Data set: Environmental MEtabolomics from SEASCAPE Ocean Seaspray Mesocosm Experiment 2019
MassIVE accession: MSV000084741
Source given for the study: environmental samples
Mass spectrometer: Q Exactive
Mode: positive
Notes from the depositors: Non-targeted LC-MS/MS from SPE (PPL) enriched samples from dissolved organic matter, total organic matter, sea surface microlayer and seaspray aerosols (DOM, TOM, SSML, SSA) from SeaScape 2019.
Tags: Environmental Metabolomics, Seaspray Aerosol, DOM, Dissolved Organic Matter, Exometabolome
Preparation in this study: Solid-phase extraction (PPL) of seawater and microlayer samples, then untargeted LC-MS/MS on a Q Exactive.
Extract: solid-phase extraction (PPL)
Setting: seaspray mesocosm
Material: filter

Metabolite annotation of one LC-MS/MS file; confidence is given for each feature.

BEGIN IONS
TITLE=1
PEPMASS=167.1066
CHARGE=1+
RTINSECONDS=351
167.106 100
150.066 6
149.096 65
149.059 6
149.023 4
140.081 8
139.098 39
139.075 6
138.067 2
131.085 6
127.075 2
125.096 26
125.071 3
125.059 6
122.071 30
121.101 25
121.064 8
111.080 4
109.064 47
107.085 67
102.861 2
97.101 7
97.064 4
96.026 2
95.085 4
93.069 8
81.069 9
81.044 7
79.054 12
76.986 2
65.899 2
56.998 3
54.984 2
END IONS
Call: The ion is C10H15O2+.
Peak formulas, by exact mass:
  56.998 C2HO2+ (loss of C8H14)
  79.054 C6H7+ (loss of C4H8O2)
  81.069 C6H9+ (loss of C4H6O2)
  93.069 C7H9+ (loss of C3H6O2)
  95.085 C7H11+ (loss of C3H4O2)
  97.064 C6H9O+ (loss of C4H6O)
  97.101 C7H13+ (loss of C3H2O2)
  107.085 C8H11+ (loss of C2H4O2)
  109.064 C7H9O+ (loss of C3H6O)
  111.080 C7H11O+ (loss of C3H4O)
  121.064 C8H9O+ (loss of C2H6O)
  121.101 C9H13+ (loss of CH2O2)
  125.059 C7H9O2+ (loss of C3H6)
  125.096 C8H13O+ (loss of C2H2O)
  131.085 C10H11+ (loss of 2 H2O)
  139.075 C8H11O2+ (loss of C2H4)
  149.096 C10H13O+ (loss of H2O)
  167.106 C10H15O2+ precursor

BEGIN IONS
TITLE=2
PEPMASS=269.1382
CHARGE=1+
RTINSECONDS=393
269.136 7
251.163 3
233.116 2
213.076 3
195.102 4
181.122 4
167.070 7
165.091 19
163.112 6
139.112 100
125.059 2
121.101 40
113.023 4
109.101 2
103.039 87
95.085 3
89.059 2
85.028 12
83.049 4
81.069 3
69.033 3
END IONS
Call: Tentative composition C14H21O5+.
Peak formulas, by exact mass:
  83.049 C5H7O+ (loss of C9H14O4)
  85.028 C4H5O2+ (loss of C10H16O3)
  103.039 C4H7O3+ (loss of C10H14O2)
  113.023 C5H5O3+ (loss of C9H16O2)
  121.101 C9H13+ (loss of C5H8O5)
  139.112 C9H15O+ (loss of C5H6O4)
  163.112 C11H15O+ (loss of C3H6O4)
  165.091 C10H13O2+ (loss of C4H8O3)
  167.070 C9H11O3+ (loss of C5H10O2)
  195.102 C11H15O3+ (loss of C3H6O2)
  269.136 C14H21O5+ precursor

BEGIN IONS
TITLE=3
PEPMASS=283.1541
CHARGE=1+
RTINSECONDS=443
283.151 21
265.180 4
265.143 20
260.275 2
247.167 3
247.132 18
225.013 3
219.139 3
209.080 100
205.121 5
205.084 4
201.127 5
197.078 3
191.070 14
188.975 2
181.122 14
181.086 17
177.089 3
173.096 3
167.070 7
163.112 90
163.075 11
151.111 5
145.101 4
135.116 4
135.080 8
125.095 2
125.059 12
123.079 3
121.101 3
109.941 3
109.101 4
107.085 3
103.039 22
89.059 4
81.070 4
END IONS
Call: C15H23O5+; most likely C15H22O5 as [M+H]+. No structure assigned.
Peak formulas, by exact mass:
  81.070 C6H9+
  89.059 C4H9O2+ (loss of C11H14O3)
  103.039 C4H7O3+ (loss of C11H16O2)
  109.101 C8H13+ (loss of C7H10O5)
  125.059 C7H9O2+ (loss of C8H14O3)
  135.080 C9H11O+ (loss of C6H12O4)
  135.116 C10H15+ (loss of C5H8O5)
  145.101 C11H13+ (loss of C4H10O5)
  151.111 C10H15O+ (loss of C5H8O4)
  163.075 C10H11O2+ (loss of C5H12O3)
  163.112 C11H15O+ (loss of C4H8O4)
  167.070 C9H11O3+ (loss of C6H12O2)
  181.086 C10H13O3+ (loss of C5H10O2)
  181.122 C11H17O2+ (loss of C4H6O3)
  201.127 C14H17O+ (loss of CH6O4)
  205.121 C13H17O2+ (loss of C2H6O3)
  209.080 C11H13O4+ (loss of C4H10O)
  247.132 C15H19O3+ (loss of 2 H2O)
  265.143 C15H21O4+ (loss of H2O)
  283.151 C15H23O5+ precursor
Candidates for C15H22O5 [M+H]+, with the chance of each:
  0.25 artemisinin, CC1CCC2C(C)C(=O)OC3OC4(C)CCC1C32OO4
  0.09 CC1CCC2C(C)C(=O)OC23C2OOC(C)(CCC13)O2
  0.06 CC1CCC23OOC(C)(O2)C2OC3(C1)C(C)C(=O)C2C
  0.06 Pleurospiroketal E, CC1=C2CCC(C)(O)C(O)C2OC12OC(C)(C)CC2=O
  0.54 not listed

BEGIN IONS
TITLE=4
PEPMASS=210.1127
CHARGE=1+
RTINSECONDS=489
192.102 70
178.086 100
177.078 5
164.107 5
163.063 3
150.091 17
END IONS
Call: C11H16NO3+; most likely C11H15NO3 as [M+H]+. No structure assigned.
Peak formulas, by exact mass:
  150.091 C9H12NO+ (loss of C2H4O2)
  164.107 C10H14NO+ (loss of CH2O2)
  178.086 C10H12NO2+ (loss of CH4O)
  192.102 C11H14NO2+ (loss of H2O)

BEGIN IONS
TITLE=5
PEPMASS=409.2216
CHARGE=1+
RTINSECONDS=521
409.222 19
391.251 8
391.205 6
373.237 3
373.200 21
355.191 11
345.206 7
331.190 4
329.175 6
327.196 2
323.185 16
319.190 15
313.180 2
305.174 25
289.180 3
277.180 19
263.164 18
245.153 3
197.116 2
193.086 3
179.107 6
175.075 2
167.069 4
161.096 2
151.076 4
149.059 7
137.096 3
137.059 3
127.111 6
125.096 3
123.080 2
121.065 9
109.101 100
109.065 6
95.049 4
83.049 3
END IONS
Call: The ion is C22H33O7+.
Peak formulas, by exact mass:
  109.065 C7H9O+
  109.101 C8H13+
  121.065 C8H9O+
  127.111 C8H15O+
  149.059 C9H9O2+
  151.076 C9H11O2+
  167.069 C9H11O3+
  179.107 C11H15O2+
  263.164 C16H23O3+ (loss of C6H10O4)
  277.180 C17H25O3+ (loss of C5H8O4)
  305.174 C18H25O4+ (loss of C4H8O3)
  319.190 C19H27O4+ (loss of C3H6O3)
  323.185 C18H27O5+ (loss of C4H6O2)
  329.175 C20H25O4+ (loss of C2H8O3)
  331.190 C20H27O4+ (loss of C2H6O3)
  345.206 C21H29O4+ (loss of CH2O2 + H2O)
  355.191 C22H27O4+ (loss of 3 H2O)
  373.200 C22H29O5+ (loss of 2 H2O)
  409.222 C22H33O7+ precursor

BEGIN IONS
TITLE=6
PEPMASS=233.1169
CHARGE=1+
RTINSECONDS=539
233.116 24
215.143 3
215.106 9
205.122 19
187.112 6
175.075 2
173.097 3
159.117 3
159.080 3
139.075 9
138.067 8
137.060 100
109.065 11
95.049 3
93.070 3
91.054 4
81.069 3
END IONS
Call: The ion is C14H17O3+.
Peak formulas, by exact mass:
  91.054 C7H7+ (loss of C7H10O3)
  109.065 C7H9O+ (loss of C7H8O2)
  137.060 C8H9O2+ (loss of C6H8O)
  139.075 C8H11O2+ (loss of C6H6O)
  187.112 C13H15O+ (loss of CH2O2)
  205.122 C13H17O2+ (loss of CO)
  215.106 C14H15O2+ (loss of H2O)
  233.116 C14H17O3+ precursor

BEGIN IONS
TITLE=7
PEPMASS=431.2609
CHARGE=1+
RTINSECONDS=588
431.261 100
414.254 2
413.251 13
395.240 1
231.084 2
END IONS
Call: C20H40NaO8+; most likely C20H40O8 as [M+Na]+. No structure assigned.
Peak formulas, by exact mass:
  231.084 C8H16NaO6+
  413.251 C20H38NaO7+ (loss of H2O)
  431.261 C20H40NaO8+ precursor

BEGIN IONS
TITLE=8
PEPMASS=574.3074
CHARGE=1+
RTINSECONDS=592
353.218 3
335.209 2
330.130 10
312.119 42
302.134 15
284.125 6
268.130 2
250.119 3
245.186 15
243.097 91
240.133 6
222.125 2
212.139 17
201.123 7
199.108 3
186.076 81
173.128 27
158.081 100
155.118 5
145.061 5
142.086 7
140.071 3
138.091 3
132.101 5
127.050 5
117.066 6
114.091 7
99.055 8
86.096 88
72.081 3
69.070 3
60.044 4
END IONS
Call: C25H44N5O10+; most likely C25H43N5O10 as [M+H]+. No structure assigned.
Peak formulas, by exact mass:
  60.044 C2H6NO+
  86.096 C5H12N+
  99.055 C4H7N2O+
  114.091 C6H12NO+
  117.066 C4H9N2O2+
  127.050 C5H7N2O2+
  132.101 C6H14NO2+
  142.086 C7H12NO2+
  145.061 C5H9N2O3+
  155.118 C8H15N2O+
  158.081 C7H12NO3+
  173.128 C8H17N2O2+
  186.076 C8H12NO4+
  201.123 C9H17N2O3+
  212.139 C10H18N3O2+
  240.133 C11H18N3O3+
  243.097 C10H15N2O5+
  245.186 C12H25N2O3+
  284.125 C12H18N3O5+
  302.134 C12H20N3O6+
  312.119 C13H18N3O6+
  330.130 C13H20N3O7+

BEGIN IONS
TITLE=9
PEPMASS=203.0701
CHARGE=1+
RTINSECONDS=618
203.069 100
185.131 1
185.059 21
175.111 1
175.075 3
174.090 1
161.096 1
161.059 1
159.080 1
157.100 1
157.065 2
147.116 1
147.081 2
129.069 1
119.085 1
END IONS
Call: C12H11O3+; most likely C12H10O3 as [M+H]+. No structure assigned.
Peak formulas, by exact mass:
  147.081 C10H11O+ (loss of C2O2)
  157.065 C11H9O+ (loss of CH2O2)
  161.059 C10H9O2+ (loss of C2H2O)
  175.075 C11H11O2+ (loss of CO)
  185.059 C12H9O2+ (loss of H2O)
  203.069 C12H11O3+ precursor

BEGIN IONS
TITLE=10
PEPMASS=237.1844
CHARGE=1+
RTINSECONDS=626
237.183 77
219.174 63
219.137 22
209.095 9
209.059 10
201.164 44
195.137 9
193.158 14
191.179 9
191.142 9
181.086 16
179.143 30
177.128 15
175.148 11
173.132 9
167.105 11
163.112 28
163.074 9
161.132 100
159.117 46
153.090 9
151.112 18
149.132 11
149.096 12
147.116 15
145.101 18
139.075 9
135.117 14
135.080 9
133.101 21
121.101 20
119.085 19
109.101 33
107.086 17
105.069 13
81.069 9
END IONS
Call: The ion is C15H25O2+.
Peak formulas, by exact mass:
  81.069 C6H9+ (loss of C9H16O2)
  105.069 C8H9+ (loss of C7H16O2)
  107.086 C8H11+ (loss of C7H14O2)
  109.101 C8H13+ (loss of C7H12O2)
  119.085 C9H11+ (loss of C6H14O2)
  121.101 C9H13+ (loss of C6H12O2)
  133.101 C10H13+ (loss of C5H12O2)
  135.080 C9H11O+ (loss of C6H14O)
  135.117 C10H15+ (loss of C5H10O2)
  139.075 C8H11O2+ (loss of C7H14)
  147.116 C11H15+ (loss of C4H10O2)
  149.096 C10H13O+ (loss of C5H12O)
  149.132 C11H17+ (loss of C4H8O2)
  151.112 C10H15O+ (loss of C5H10O)
  153.090 C9H13O2+ (loss of C6H12)
  159.117 C12H15+ (loss of C3H10O2)
  161.132 C12H17+ (loss of C3H8O2)
  163.112 C11H15O+ (loss of C4H10O)
  167.105 C10H15O2+ (loss of C5H10)
  173.132 C13H17+ (loss of C2H8O2)
  175.148 C13H19+ (loss of C2H6O2)
  177.128 C12H17O+ (loss of C3H8O)
  179.143 C12H19O+ (loss of C3H6O)
  191.142 C13H19O+ (loss of C2H6O)
  191.179 C14H23+ (loss of CH2O2)
  193.158 C13H21O+ (loss of C2H4O)
  195.137 C12H19O2+ (loss of C3H6)
  201.164 C15H21+ (loss of 2 H2O)
  219.174 C15H23O+ (loss of H2O)
  237.183 C15H25O2+ precursor

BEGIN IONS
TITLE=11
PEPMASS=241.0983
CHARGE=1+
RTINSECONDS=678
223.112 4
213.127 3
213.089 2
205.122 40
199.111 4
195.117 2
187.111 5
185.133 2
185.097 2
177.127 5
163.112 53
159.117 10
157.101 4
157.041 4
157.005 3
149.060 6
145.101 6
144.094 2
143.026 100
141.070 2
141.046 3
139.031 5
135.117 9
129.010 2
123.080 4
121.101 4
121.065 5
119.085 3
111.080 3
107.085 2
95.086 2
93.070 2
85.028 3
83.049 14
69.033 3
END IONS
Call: C13H18ClO2+; most likely C13H17ClO2 as [M+H]+. No structure assigned.
Peak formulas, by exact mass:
  83.049 C5H7O+ (loss of C8H11ClO)
  121.065 C8H9O+ (loss of C5H9ClO)
  123.080 C8H11O+ (loss of C5H7ClO)
  135.117 C10H15+ (loss of C3H3ClO2)
  139.031 C8H8Cl+ (loss of C5H10O2)
  143.026 C7H8ClO+ (loss of C6H10O)
  145.101 C11H13+ (loss of C2H5ClO2)
  149.060 C9H9O2+ (loss of C4H9Cl)
  159.117 C12H15+ (loss of CH3ClO2)
  163.112 C11H15O+ (loss of C2H3ClO)
  177.127 C12H17O+ (loss of CHClO)
  187.111 C13H15O+ (loss of H3ClO)
  205.122 C13H17O2+ (loss of HCl)

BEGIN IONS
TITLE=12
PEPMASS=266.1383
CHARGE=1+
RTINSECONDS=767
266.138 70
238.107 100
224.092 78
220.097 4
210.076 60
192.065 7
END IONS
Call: The ion is C14H20NO4+.
Peak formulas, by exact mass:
  192.065 C10H10NO3+ (loss of C4H10O)
  210.076 C10H12NO4+ (loss of C4H8)
  224.092 C11H14NO4+ (loss of C3H6)
  238.107 C12H16NO4+ (loss of C2H4)
  266.138 C14H20NO4+ precursor

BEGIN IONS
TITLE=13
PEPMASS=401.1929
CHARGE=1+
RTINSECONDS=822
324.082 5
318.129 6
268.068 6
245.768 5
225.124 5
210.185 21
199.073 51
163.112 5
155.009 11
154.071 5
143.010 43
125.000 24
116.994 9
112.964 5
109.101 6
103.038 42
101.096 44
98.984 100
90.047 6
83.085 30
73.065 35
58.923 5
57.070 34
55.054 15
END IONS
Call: C16H34O9P+; most likely C16H33O9P as [M+H]+. No structure assigned.
Peak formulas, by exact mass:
  55.054 C4H7+
  57.070 C4H9+
  73.065 C4H9O+
  83.085 C6H11+
  98.984 H4O4P+
  101.096 C6H13O+
  103.038 C4H7O3+
  109.101 C8H13+
  125.000 C2H6O4P+
  143.010 C2H8O5P+
  163.112 C11H15O+
  199.073 C6H16O5P+
  225.124 C9H22O4P+ (loss of C7H12O5)
Candidates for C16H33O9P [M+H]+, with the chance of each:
  0.19 CCCCOCCOP(=O)(OCCOCCCC)OCCOCC(=O)O (in silico)
  0.81 not listed

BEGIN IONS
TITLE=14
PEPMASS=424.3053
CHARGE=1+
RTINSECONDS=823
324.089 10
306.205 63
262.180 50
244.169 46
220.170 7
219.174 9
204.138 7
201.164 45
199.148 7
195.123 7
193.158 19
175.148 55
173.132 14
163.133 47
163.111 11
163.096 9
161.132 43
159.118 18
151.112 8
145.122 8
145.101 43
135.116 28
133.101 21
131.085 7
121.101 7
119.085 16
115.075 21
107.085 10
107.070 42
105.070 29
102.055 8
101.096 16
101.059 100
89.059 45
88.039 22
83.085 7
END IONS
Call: The ion is C24H42NO5+.
Peak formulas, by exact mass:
  83.085 C6H11+
  88.039 C3H6NO2+
  101.059 C5H9O2+
  101.096 C6H13O+
  102.055 C4H8NO2+
  105.070 C8H9+
  107.070 C4H11O3+
  107.085 C8H11+
  115.075 C6H11O2+
  119.085 C9H11+
  121.101 C9H13+
  131.085 C10H11+
  133.101 C10H13+
  135.116 C10H15+
  145.101 C11H13+
  145.122 C8H17O2+
  151.112 C10H15O+
  161.132 C12H17+
  163.096 C7H15O4+
  163.111 C11H15O+
  163.133 C8H19O3+
  173.132 C13H17+
  175.148 C13H19+
  193.158 C13H21O+
  195.123 C8H19O5+
  199.148 C15H19+
  201.164 C15H21+
  204.138 C13H18NO+
  219.174 C15H23O+
  220.170 C14H22NO+
  262.180 C16H24NO2+ (loss of C8H18O3)
  306.205 C18H28NO3+ (loss of C6H14O2)

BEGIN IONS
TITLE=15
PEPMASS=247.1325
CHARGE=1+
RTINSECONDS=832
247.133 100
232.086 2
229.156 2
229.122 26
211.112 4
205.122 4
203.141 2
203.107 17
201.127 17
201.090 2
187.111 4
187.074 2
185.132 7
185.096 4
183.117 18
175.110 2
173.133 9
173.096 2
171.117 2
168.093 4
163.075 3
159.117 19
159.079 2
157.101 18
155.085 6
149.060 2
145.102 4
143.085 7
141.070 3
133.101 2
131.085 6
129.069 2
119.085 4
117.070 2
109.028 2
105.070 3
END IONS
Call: The ion is C15H19O3+.
Peak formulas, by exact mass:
  105.070 C8H9+ (loss of C7H10O3)
  109.028 C6H5O2+ (loss of C9H14O)
  117.070 C9H9+ (loss of C6H10O3)
  119.085 C9H11+ (loss of C6H8O3)
  129.069 C10H9+ (loss of C5H10O3)
  131.085 C10H11+ (loss of C5H8O3)
  133.101 C10H13+ (loss of C5H6O3)
  141.070 C11H9+ (loss of C4H10O3)
  143.085 C11H11+ (loss of C4H8O3)
  145.102 C11H13+ (loss of C4H6O3)
  149.060 C9H9O2+ (loss of C6H10O)
  155.085 C12H11+ (loss of C3H8O3)
  157.101 C12H13+ (loss of C3H6O3)
  159.117 C12H15+ (loss of C3H4O3)
  163.075 C10H11O2+ (loss of C5H8O)
  168.093 C13H12+•
  171.117 C13H15+ (loss of C2H4O3)
  173.096 C12H13O+ (loss of C3H6O2)
  173.133 C13H17+ (loss of C2H2O3)
  183.117 C14H15+ (loss of CH2O2 + H2O)
  185.096 C13H13O+ (loss of C2H6O2)
  185.132 C14H17+ (loss of CH2O3)
  187.074 C12H11O2+ (loss of C3H8O)
  187.111 C13H15O+ (loss of C2H4O2)
  201.127 C14H17O+ (loss of CH2O2)
  203.107 C13H15O2+ (loss of C2H4O)
  205.122 C13H17O2+ (loss of C2H2O)
  211.112 C15H15O+ (loss of 2 H2O)
  229.122 C15H17O2+ (loss of H2O)
  247.133 C15H19O3+ precursor

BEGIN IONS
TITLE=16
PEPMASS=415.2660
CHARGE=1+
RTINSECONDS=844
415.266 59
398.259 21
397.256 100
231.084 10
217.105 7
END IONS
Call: C20H40NaO7+; most likely C20H40O7 as [M+Na]+. No structure assigned.
Peak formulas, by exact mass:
  217.105 C8H18NaO5+ (loss of C12H22O2)
  231.084 C8H16NaO6+ (loss of C12H24O)
  397.256 C20H38NaO6+ (loss of H2O)
  415.266 C20H40NaO7+ precursor

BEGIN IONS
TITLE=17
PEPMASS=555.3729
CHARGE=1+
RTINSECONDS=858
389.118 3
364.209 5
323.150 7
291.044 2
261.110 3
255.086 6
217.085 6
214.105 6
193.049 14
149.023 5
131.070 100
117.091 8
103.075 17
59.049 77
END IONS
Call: C27H55O11+; most likely C27H54O11 as [M+H]+. No structure assigned.
Peak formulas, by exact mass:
  59.049 C3H7O+
  103.075 C5H11O2+
  117.091 C6H13O2+
  131.070 C6H11O3+
  149.023 C8H5O3+
  193.049 C10H9O4+
  217.085 C13H13O3+
  255.086 C12H15O6+
Candidates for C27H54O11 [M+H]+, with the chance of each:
  0.13 CC(O)COC(C)COC(C)COC(C)COC(C)COC(C)COC(C)COC(C)COC(C)C(=O)O (in silico)
  0.08 CC(O)COC(C)COC(C)COC(C)COC(C)COC(C)COC(C)COC(C)COCCC(=O)O
  0.06 CC(O)COC(C)COC(C)COC(C)C(=O)OC(C)COC(C)COC(C)COC(C)COC(C)CO
  0.73 not listed

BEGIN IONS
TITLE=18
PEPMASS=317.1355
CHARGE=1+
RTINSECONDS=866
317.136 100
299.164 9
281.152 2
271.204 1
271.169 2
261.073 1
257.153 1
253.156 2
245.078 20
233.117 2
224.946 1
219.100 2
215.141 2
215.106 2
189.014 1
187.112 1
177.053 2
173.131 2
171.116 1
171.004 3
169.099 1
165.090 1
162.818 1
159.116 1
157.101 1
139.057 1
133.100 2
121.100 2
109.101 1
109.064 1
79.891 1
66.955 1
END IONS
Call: The ion is C16H22NaO5+.
Peak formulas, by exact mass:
  109.064 C7H9O+
  109.101 C8H13+
  121.100 C9H13+ (loss of C7H9NaO5)
  133.100 C10H13+ (loss of C6H9NaO5)
  157.101 C12H13+ (loss of C4H9NaO5)
  159.116 C12H15+ (loss of C4H7NaO5)
  171.116 C13H15+ (loss of C3H7NaO5)
  177.053 C10H9O3+ (loss of C6H13NaO2)
  187.112 C13H15O+ (loss of C3H7NaO4)
  215.106 C14H15O2+ (loss of C2H7NaO3)
  215.141 C13H20NaO+ (loss of C3H2O4)
  219.100 C13H15O3+ (loss of C3H7NaO2)
  233.117 C14H17O3+ (loss of C2H5NaO2)
  245.078 C12H14NaO4+ (loss of C4H8O)
  261.073 C12H14NaO5+ (loss of C4H8)
  317.136 C16H22NaO5+ precursor
